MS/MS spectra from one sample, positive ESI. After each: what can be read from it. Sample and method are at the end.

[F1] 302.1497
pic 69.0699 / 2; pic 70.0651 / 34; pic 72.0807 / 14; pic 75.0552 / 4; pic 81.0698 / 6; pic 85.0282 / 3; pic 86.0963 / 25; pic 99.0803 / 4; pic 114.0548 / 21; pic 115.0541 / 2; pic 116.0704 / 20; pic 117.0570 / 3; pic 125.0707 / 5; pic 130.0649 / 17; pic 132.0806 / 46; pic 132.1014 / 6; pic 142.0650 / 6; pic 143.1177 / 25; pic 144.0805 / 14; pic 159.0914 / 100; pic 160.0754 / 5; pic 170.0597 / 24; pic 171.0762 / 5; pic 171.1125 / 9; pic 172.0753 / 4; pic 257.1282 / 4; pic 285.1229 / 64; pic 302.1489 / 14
Formula C16H19N3O3, ion [M+H]+. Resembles trp-pro (NC(Cc1c[nH]c2ccccc12)C(=O)N1CCCC1C(=O)O) but not peak for peak; possibly an isomer. (Carboxylic acids and derivatives). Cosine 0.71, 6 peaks. RT 2.2 min.
Assigned peaks: 132.0806 C9H10N+ loss of C7H10N2O3; 144.0805 C10H10N+ loss of C6H10N2O3; 159.0914 C10H11N2+ loss of C6H9NO3; 170.0597 C11H8NO+ loss of C5H12N2O2; 257.1282 C15H17N2O2+ loss of CH3NO; 285.1229 C16H17N2O3+ loss of NH3; 302.1489 precursor

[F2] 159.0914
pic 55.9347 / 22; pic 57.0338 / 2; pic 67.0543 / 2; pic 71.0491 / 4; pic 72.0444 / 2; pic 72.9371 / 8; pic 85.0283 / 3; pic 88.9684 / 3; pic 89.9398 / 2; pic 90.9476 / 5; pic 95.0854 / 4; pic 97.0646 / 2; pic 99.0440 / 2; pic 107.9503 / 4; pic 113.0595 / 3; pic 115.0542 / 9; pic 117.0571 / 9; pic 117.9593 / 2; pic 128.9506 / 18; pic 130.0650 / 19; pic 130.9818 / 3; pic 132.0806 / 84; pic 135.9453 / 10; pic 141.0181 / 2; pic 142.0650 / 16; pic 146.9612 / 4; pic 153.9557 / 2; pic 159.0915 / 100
Composition C10H11N2+; not identified further. (p = 1.00). RT 1.0 min.
Assigned peaks: 115.0542 C9H7+ loss of CH4N2; 117.0571 C8H7N+•; 130.0650 C9H8N+ loss of CH3N; 132.0806 C9H10N+ loss of HCN; 142.0650 C10H8N+ loss of NH3; 159.0915 precursor
Structure candidates for C10H12N2O [M+H-H2O]+, most likely first: 2-amino-1-(1H-indol-3-yl)ethanol, NCC(O)c1c[nH]c2ccccc12 (0.11); other (0.89)

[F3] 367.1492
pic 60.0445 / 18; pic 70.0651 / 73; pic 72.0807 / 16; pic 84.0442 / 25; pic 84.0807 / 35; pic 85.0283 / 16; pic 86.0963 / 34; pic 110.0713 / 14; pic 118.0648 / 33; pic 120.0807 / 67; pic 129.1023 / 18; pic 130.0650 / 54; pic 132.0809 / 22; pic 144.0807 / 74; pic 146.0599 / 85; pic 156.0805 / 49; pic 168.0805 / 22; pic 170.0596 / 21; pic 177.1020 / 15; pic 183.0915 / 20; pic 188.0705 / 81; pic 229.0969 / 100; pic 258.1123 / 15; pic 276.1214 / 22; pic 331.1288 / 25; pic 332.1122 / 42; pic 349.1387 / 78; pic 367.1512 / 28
Tentative composition C17H23N2O7+. Another ion of the same compound would help confirm this. (p = 0.65). RT 0.9 min.
Assigned peaks: 60.0445 C2H6NO+; 70.0651 C4H8N+; 72.0807 C4H10N+; 84.0442 C4H6NO+; 84.0807 C5H10N+; 85.0283 C4H5O2+; 86.0963 C5H12N+; 118.0648 C8H8N+; 120.0807 C8H10N+; 129.1023 C6H13N2O+; 130.0650 C9H8N+; 132.0809 C9H10N+; 144.0807 C10H10N+; 146.0599 C9H8NO+; 156.0805 C11H10N+; 168.0805 C12H10N+ loss of C5H13NO7; 170.0596 C11H8NO+ loss of C6H15NO6; 177.1020 C10H13N2O+ loss of C7H10O6; 183.0915 C12H11N2+ loss of C5H12O7; 188.0705 C11H10NO2+ loss of C6H13NO5; 229.0969 C13H13N2O2+ loss of C4H10O5; 258.1123 C15H16NO3+ loss of C2H7NO4; 331.1288 C17H19N2O5+ loss of 2 H2O; 332.1122 C17H18NO6+ loss of H2O + NH3; 349.1387 C17H21N2O6+ loss of H2O; 367.1512 precursor

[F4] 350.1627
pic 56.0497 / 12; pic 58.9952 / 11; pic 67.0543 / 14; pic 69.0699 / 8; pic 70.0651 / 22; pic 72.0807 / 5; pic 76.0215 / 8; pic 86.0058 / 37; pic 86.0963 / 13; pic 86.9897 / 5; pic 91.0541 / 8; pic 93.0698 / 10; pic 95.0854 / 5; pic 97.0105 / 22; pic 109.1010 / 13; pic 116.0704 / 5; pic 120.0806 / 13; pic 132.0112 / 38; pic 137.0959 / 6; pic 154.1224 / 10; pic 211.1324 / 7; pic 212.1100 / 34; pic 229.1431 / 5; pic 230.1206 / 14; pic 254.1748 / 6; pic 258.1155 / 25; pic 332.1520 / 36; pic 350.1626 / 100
C15H28NO6S+; most likely C15H27NO6S as [M+H]+. No structure assigned. (p = 0.91). RT 2.3 min.
Assigned peaks: 56.0497 C3H6N+; 58.9952 C2H3S+; 67.0543 C5H7+; 69.0699 C5H9+; 70.0651 C4H8N+; 72.0807 C4H10N+; 76.0215 C2H6NS+; 86.0058 C3H4NS+; 86.0963 C5H12N+; 86.9897 C3H3OS+; 91.0541 C7H7+; 93.0698 C7H9+; 95.0854 C7H11+; 97.0105 C5H5S+; 109.1010 C8H13+; 116.0704 C5H10NO2+; 120.0806 C8H10N+; 132.0112 C4H6NO2S+; 137.0959 C9H13O+; 154.1224 C9H16NO+ loss of C6H12O5S; 211.1324 C12H19O3+ loss of C3H9NO3S; 212.1100 C11H18NOS+ loss of C4H10O5; 229.1431 C12H21O4+ loss of C3H7NO2S; 230.1206 C11H20NO2S+ loss of C4H8O4; 254.1748 C14H24NO3+ loss of CH4O3S; 258.1155 C12H20NO3S+ loss of C3H8O3; 332.1520 C15H26NO5S+ loss of H2O; 350.1626 precursor
Structure candidates for C15H27NO6S [M+H]+, most likely first: O=C(CCCCCCCC1NC(C(=O)O)CS1)OCC(O)CO (in silico) (0.21); other (0.79)

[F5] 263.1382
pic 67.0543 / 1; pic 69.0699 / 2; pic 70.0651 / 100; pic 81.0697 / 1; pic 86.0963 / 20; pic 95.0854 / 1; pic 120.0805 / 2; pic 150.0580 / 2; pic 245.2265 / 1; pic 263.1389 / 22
Composition C14H19N2O3+; not identified further. Likely class: Carboxylic acids and derivatives. (p = 0.99). RT 1.2 min.
Assigned peaks: 70.0651 C4H8N+ loss of C10H11NO3; 86.0963 C5H12N+ loss of C9H7NO3; 263.1389 precursor

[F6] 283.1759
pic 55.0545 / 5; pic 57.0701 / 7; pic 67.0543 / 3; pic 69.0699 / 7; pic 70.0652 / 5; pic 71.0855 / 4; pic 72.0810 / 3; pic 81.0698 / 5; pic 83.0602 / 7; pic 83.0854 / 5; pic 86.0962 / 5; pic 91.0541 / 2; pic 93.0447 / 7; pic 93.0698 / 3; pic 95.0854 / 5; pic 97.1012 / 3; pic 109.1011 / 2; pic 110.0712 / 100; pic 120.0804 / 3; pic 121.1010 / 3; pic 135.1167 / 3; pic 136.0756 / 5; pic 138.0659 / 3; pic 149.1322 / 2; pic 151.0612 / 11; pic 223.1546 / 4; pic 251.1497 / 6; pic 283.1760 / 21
C13H23N4O3+; most likely C13H22N4O3 as [M+H]+. No structure assigned. Likely class: Carboxylic acids and derivatives. (p = 0.93). RT 0.9 min.
Assigned peaks: 55.0545 C4H7+; 57.0701 C4H9+; 69.0699 C5H9+; 70.0652 C4H8N+; 81.0698 C6H9+; 83.0602 C4H7N2+; 83.0854 C6H11+; 86.0962 C5H12N+ loss of C8H11N3O3; 93.0447 C5H5N2+ loss of C8H18N2O3; 95.0854 C7H11+ loss of C6H12N4O3; 110.0712 C5H8N3+ loss of C8H15NO3; 136.0756 C8H10NO+ loss of C5H13N3O2; 151.0612 C6H7N4O+ loss of C7H16O2; 251.1497 C12H19N4O2+ loss of CH4O; 283.1760 precursor
Structure candidates for C13H22N4O3 [M+H]+, most likely first: COC(=O)C(Cc1cnc[nH]1)NC(=O)C(N)CC(C)C (in silico) (0.05); COC(=O)C(CC(C)C)NC(=O)C(N)Cc1cnc[nH]1 (0.04); CCC(C)C(NC(=O)C(N)Cc1cnc[nH]1)C(=O)OC (in silico) (0.03); other (0.88)

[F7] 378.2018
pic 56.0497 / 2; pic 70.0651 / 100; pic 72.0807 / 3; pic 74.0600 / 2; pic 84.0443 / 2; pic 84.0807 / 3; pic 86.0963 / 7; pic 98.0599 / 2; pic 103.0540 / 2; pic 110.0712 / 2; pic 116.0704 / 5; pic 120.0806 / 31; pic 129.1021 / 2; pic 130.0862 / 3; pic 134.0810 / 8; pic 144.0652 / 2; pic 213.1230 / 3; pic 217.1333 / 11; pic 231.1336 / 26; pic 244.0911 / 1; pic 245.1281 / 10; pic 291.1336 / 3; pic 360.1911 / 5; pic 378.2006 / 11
C19H28N3O5+; most likely C19H27N3O5 as [M+H]+. No structure assigned. (p = 0.99). RT 2.3 min.
Assigned peaks: 70.0651 C4H8N+; 86.0963 C5H12N+; 116.0704 C5H10NO2+; 120.0806 C8H10N+; 134.0810 C5H12NO3+; 217.1333 C13H17N2O+ loss of C6H11NO4; 231.1336 C10H19N2O4+ loss of C9H9NO; 245.1281 C14H17N2O2+ loss of C5H11NO3; 360.1911 C19H26N3O4+ loss of H2O; 378.2006 precursor

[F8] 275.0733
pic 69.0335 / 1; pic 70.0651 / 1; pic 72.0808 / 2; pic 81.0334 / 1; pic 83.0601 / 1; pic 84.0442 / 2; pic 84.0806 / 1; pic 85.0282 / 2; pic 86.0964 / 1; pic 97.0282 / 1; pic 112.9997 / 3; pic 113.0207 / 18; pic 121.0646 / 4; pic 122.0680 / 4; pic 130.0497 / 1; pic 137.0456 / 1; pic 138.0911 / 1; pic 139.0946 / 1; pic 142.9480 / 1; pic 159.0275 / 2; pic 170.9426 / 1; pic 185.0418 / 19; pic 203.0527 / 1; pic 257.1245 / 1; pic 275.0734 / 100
C9H16NaO8+; most likely C9H16O8 as [M+Na]+. No structure assigned. (p = 0.91). RT 0.4 min.
Assigned peaks: 69.0335 C4H5O+; 85.0282 C4H5O2+ loss of C5H11NaO6; 113.0207 C3H6NaO3+ loss of C6H10O5; 121.0646 C8H9O+ loss of CH7NaO7; 185.0418 C6H10NaO5+ loss of C3H6O3; 203.0527 C6H12NaO6+ loss of C3H4O2; 275.0734 precursor

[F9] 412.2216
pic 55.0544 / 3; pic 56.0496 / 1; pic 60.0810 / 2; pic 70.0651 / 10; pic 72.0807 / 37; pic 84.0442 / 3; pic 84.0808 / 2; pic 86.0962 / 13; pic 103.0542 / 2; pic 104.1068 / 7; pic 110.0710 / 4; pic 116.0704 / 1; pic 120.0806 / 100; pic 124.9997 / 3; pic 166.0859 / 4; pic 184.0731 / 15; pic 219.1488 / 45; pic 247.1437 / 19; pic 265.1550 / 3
C23H30N3O4+; most likely C23H29N3O4 as [M+H]+. No structure assigned. (p = 0.97). RT 2.4 min.
Assigned peaks: 70.0651 C4H8N+; 72.0807 C4H10N+; 86.0962 C5H12N+; 104.1068 C5H14NO+; 120.0806 C8H10N+; 166.0859 C9H12NO2+; 184.0731 C9H12O4+•; 219.1488 C13H19N2O+ loss of C10H11NO3; 247.1437 C14H19N2O2+ loss of C9H11NO2
Structure candidates for C23H29N3O4 [M+H]+, most likely first: Val-Phe-Phe, CC(C)C(N)C(=O)NC(Cc1ccccc1)C(=O)NC(Cc1ccccc1)C(=O)O (0.30); Phe-Val-Phe, CC(C)C(NC(=O)C(N)Cc1ccccc1)C(=O)NC(Cc1ccccc1)C(=O)O (0.04); other (0.66)

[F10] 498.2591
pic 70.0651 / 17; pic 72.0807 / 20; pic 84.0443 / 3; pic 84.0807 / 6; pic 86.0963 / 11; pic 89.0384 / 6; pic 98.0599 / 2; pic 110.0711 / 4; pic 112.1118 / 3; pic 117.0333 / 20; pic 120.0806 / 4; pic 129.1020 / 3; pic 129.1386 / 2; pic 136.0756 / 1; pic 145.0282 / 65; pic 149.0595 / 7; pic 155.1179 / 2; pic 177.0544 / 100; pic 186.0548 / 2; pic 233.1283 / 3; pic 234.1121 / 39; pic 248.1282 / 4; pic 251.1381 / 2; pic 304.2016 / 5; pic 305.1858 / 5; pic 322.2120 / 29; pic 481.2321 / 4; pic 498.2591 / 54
Formula C27H35N3O6, ion [M+H]+. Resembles Di-feruloyl-spermidine (COc1cc(C=CC(=O)NCCCNCCCCNC(=O)C=Cc2ccc(O)c(OC)c2)ccc1O) but not peak for peak; possibly an isomer. Belongs to Benzenoids / Phenols. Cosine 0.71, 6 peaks. RT 2.3 min.
Assigned peaks: 145.0282 C9H5O2+; 177.0544 C10H9O3+; 234.1121 C13H16NO3+; 305.1858 C17H25N2O3+ loss of C10H11NO3; 322.2120 C17H28N3O3+ loss of C10H8O3; 498.2591 precursor

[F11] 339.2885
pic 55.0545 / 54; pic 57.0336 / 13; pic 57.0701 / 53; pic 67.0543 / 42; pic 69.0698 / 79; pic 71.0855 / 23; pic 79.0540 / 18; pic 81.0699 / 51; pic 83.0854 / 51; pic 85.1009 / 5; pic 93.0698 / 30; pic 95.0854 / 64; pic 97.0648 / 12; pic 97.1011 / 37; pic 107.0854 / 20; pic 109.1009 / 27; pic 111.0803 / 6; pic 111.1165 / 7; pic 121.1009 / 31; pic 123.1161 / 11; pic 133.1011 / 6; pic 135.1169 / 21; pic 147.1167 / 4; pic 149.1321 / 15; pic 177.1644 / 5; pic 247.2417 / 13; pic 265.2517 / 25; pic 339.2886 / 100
C21H39O3+; most likely C21H40O4 as [M+H-H2O]+. No structure assigned. Likely class: Glycerolipids. (p = 0.93). RT 0.1 min.
Assigned peaks: 55.0545 C4H7+; 57.0336 C3H5O+; 57.0701 C4H9+; 67.0543 C5H7+; 69.0698 C5H9+; 71.0855 C5H11+; 79.0540 C6H7+; 81.0699 C6H9+; 83.0854 C6H11+; 85.1009 C6H13+; 93.0698 C7H9+; 95.0854 C7H11+; 97.0648 C6H9O+; 97.1011 C7H13+; 107.0854 C8H11+; 109.1009 C8H13+; 111.0803 C7H11O+; 111.1165 C8H15+; 121.1009 C9H13+; 123.1161 C9H15+; 133.1011 C10H13+; 135.1169 C10H15+; 147.1167 C11H15+ loss of C10H24O3; 149.1321 C11H17+ loss of C10H22O3; 177.1644 C13H21+ loss of C8H18O3; 247.2417 C18H31+ loss of C3H8O3; 265.2517 C18H33O+ loss of C3H6O2; 339.2886 precursor

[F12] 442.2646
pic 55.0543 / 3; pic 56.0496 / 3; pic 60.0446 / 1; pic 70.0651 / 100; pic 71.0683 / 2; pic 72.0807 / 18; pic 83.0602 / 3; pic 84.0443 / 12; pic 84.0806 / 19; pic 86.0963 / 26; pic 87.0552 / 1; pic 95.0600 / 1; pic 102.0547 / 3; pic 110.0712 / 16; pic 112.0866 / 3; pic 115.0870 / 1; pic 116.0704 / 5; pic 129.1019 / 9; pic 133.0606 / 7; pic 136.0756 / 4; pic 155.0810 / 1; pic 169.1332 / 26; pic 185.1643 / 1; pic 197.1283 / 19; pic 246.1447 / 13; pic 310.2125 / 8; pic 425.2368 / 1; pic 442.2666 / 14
C20H36N5O6+; most likely C20H35N5O6 as [M+H]+. No structure assigned. Likely class: Polypeptides. (p = 0.95). RT 2.0 min.
Assigned peaks: 70.0651 C4H8N+; 72.0807 C4H10N+; 84.0443 C4H6NO+; 84.0806 C5H10N+; 86.0963 C5H12N+; 110.0712 C5H8N3+; 116.0704 C5H10NO2+; 129.1019 C6H13N2O+; 133.0606 C4H9N2O3+; 169.1332 C9H17N2O+; 197.1283 C10H17N2O2+; 246.1447 C10H20N3O4+ loss of C10H16N2O2; 310.2125 C16H28N3O3+ loss of C4H8N2O3; 442.2666 precursor
Structure candidates for C20H35N5O6 [M+H]+, most likely first: CC(C)CC(NC(=O)C(NC(=O)C1CCCN1)C(C)C)C(=O)NC(CC(N)=O)C(=O)O (in silico) (0.10); CCC(C)C(NC(=O)C(NC(=O)C1CCCN1)C(C)C)C(=O)NC(CC(N)=O)C(=O)O (in silico) (0.05); other (0.85)

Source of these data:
Organism or sample type: Mus musculus
Mass spectrometer: Q Exactive
Method: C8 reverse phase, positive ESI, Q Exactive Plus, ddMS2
Time: 12 days
Material: stomach tissue
Health: Chagas disease (infected)
Stomach position: right
Project: Mice GIMap Stomach Positive
